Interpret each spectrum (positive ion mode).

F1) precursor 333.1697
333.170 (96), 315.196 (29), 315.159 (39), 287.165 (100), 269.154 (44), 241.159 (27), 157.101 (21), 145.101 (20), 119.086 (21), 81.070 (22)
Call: Ion formula C19H25O5+; adduct and structure open. Retention 8.0 min.
Fragment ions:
- m/z 333.170 C19H25O5+ precursor
- m/z 315.159 C19H23O4+
- m/z 287.165 C18H23O3+
- m/z 269.154 C18H21O2+
- m/z 241.159 C17H21O+
- m/z 157.101 C12H13+
- m/z 119.086 C9H11+
- m/z 81.070 C6H9+

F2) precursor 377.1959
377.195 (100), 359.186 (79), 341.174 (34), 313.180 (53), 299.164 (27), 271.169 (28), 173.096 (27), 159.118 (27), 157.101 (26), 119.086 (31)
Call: C21H29O6+; most likely C21H28O6 as [M+H]+. No structure assigned. Likely class: Prenol lipids. Retention 8.0 min.
Fragment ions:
- m/z 377.195 C21H29O6+ precursor
- m/z 359.186 C21H27O5+
- m/z 299.164 C19H23O3+
- m/z 271.169 C18H23O2+
- m/z 173.096 C12H13O+
- m/z 159.118 C12H15+
- m/z 157.101 C12H13+
- m/z 119.086 C9H11+

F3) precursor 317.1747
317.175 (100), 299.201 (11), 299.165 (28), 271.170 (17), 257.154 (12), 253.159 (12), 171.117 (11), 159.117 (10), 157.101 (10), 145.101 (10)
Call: Ion formula C19H25O4+; adduct and structure open. Retention 8.0 min.
Fragment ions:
- m/z 317.175 C19H25O4+ precursor
- m/z 299.165 C19H23O3+
- m/z 271.170 C18H23O2+
- m/z 257.154 C17H21O2+
- m/z 253.159 C18H21O+
- m/z 171.117 C13H15+
- m/z 159.117 C12H15+
- m/z 157.101 C12H13+

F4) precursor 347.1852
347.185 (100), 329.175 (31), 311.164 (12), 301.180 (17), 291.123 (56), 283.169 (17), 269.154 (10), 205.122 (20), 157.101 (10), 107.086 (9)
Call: Ion formula C20H27O5+; adduct and structure open. Retention 8.0 min.
Fragment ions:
- m/z 347.185 C20H27O5+ precursor
- m/z 329.175 C20H25O4+
- m/z 311.164 C20H23O3+
- m/z 301.180 C19H25O3+
- m/z 291.123 C16H19O5+
- m/z 283.169 C19H23O2+
- m/z 269.154 C18H21O2+
- m/z 205.122 C13H17O2+
- m/z 157.101 C12H13+
- m/z 107.086 C8H11+

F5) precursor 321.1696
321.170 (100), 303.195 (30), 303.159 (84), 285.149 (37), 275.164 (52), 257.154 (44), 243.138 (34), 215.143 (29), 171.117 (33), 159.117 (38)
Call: C18H25O5+; most likely C18H24O5 as [M+H]+. No structure assigned. Retention 8.0 min.
Fragment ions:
- m/z 321.170 C18H25O5+ precursor
- m/z 303.159 C18H23O4+
- m/z 285.149 C18H21O3+
- m/z 275.164 C17H23O3+
- m/z 257.154 C17H21O2+
- m/z 243.138 C16H19O2+
- m/z 215.143 C15H19O+
- m/z 171.117 C13H15+
- m/z 159.117 C12H15+

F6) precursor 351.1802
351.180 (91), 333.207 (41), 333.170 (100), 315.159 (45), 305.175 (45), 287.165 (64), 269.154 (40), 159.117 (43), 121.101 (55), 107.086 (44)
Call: Ion formula C19H27O6+; adduct and structure open. Retention 8.0 min.
Fragment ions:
- m/z 351.180 C19H27O6+ precursor
- m/z 333.170 C19H25O5+
- m/z 315.159 C19H23O4+
- m/z 305.175 C18H25O4+
- m/z 287.165 C18H23O3+
- m/z 269.154 C18H21O2+
- m/z 159.117 C12H15+
- m/z 121.101 C9H13+
- m/z 107.086 C8H11+

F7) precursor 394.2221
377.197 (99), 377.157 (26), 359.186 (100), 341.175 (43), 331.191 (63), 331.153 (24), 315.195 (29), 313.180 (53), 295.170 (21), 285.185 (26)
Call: C21H32NO6+; most likely C21H28O6 as [M+NH4]+. No structure assigned. Retention 8.0 min.
Fragment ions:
- m/z 377.197 C21H29O6+
- m/z 359.186 C21H27O5+
- m/z 341.175 C21H25O4+
- m/z 331.191 C20H27O4+
- m/z 313.180 C20H25O3+
- m/z 295.170 C20H23O2+
- m/z 285.185 C19H25O2+

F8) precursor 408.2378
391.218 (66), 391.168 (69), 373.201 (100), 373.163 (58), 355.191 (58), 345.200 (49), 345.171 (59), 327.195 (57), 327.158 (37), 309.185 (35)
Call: C22H34NO6+; most likely C22H30O6 as [M+NH4]+. No structure assigned. Retention 8.0 min.
Fragment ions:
- m/z 373.201 C22H29O5+
- m/z 355.191 C22H27O4+
- m/z 345.171 C20H25O5+
- m/z 309.185 C21H25O2+

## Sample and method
Source given for the study: environmental samples
Mass spectrometer: Q Exactive
Preparation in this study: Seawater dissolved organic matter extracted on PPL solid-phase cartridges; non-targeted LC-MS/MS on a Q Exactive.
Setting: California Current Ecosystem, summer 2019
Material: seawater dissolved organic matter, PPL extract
Extract: PPL solid-phase extraction
Study: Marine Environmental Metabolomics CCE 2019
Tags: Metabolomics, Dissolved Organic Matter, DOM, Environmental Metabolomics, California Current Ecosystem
